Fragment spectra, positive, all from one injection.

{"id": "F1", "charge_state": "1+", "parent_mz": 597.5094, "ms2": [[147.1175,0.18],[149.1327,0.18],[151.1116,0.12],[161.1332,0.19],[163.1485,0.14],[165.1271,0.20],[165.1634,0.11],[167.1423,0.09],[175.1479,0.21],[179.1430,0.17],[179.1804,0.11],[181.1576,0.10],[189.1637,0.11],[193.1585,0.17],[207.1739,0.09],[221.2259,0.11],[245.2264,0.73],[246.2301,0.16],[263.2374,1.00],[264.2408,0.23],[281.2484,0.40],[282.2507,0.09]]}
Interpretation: Ion formula C36H69O6+; adduct and structure open. Class: Fatty Acyls. Observed at 2.9 min.
Peaks:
263.2374 C18H31O+
245.2264 C18H29+
221.2259 C16H29+
207.1739 C14H23O+
193.1585 C13H21O+
189.1637 C14H21+
181.1576 C12H21O+
179.1430 C12H19O+
175.1479 C13H19+
167.1423 C11H19O+
165.1634 C12H21+
165.1271 C11H17O+
163.1485 C12H19+
161.1332 C12H17+
151.1116 C10H15O+
149.1327 C11H17+
147.1175 C11H15+

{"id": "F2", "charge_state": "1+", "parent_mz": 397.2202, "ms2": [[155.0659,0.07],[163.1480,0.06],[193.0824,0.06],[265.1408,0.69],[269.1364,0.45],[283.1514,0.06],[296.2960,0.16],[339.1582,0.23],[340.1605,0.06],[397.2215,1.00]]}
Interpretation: C19H34NaO7+; most likely C19H34O7 as [M+Na]+. No structure assigned. Observed at 2.4 min.
Peaks:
397.2215 C19H34NaO7+ (precursor)
283.1514 C13H24NaO5+
269.1364 C12H22NaO5+
265.1408 C13H22NaO4+
193.0824 C9H14NaO3+
163.1480 C12H19+
Candidates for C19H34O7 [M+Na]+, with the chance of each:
CCC(C)C(O)C(=O)OC(C(=O)OC(C(=O)OC)C(C)CC)C(C)CC (in silico) 0.14
other 0.86

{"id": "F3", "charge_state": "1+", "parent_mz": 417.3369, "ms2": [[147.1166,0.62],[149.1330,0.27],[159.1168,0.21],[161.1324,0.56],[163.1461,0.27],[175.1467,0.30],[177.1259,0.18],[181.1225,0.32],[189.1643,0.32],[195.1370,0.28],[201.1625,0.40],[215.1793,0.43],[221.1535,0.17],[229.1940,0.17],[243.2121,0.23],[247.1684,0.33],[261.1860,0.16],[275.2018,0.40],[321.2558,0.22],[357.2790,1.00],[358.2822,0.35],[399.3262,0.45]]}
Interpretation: Ion formula C27H45O3+; adduct and structure open. Class: Steroids and steroid derivatives. Observed at 3.8 min.
Peaks:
399.3262 C27H43O2+ loss of H2O
357.2790 C24H37O2+ loss of C3H8O
247.1684 C16H23O2+
229.1940 C17H25+
221.1535 C14H21O2+
215.1793 C16H23+
195.1370 C12H19O2+
189.1643 C14H21+
181.1225 C11H17O2+
161.1324 C12H17+
159.1168 C12H15+
149.1330 C11H17+
147.1166 C11H15+
Candidates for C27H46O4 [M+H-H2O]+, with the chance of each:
CC(C)OC(=O)CCC(C)C1CCC2C3CC(O)C4CC(O)CCC4(C)C3CCC12C (in silico) 0.12
CC(C)OC(=O)CCC(C)C1CCC2C3C(O)CC4CC(O)CCC4(C)C3CCC12C 0.12
CC(C)OC1CC2CC(O)CCC2(C)C2CCC3(C)C(C(C)CCC(=O)O)CCC3C12 0.06
other 0.70

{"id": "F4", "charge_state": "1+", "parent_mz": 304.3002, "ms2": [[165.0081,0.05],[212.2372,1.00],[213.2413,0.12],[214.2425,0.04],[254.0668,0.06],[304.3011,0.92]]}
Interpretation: Ion formula C21H38N+; adduct and structure open. Class: Benzene and substituted derivatives. Observed at 2.6 min.
Peaks:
304.3011 C21H38N+ (precursor)
212.2372 C14H30N+ loss of C7H8

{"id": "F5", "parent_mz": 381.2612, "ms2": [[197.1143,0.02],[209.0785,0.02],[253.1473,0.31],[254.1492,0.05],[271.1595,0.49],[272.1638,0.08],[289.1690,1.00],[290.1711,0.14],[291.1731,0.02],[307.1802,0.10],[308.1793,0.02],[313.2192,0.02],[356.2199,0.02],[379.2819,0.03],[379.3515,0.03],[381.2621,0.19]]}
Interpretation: Unknown. Observed at 3.5 min.

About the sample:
Mass spectrometer: maXis
Preparation in this study: Chemically synthesized acyl ester mixtures; LC-MS/MS on Bruker maXis HD Q-ToF, Kinetex polar C18 column, water/acetonitrile with 0.1% formic acid gradient, positive mode.
Method: LC-MS/MS, maXis Q-ToF, positive mode
Run type: standard
Material: synthetic acyl ester mixture with fatty acid C13:0
Project: Synthetic mixtures of acyl esters
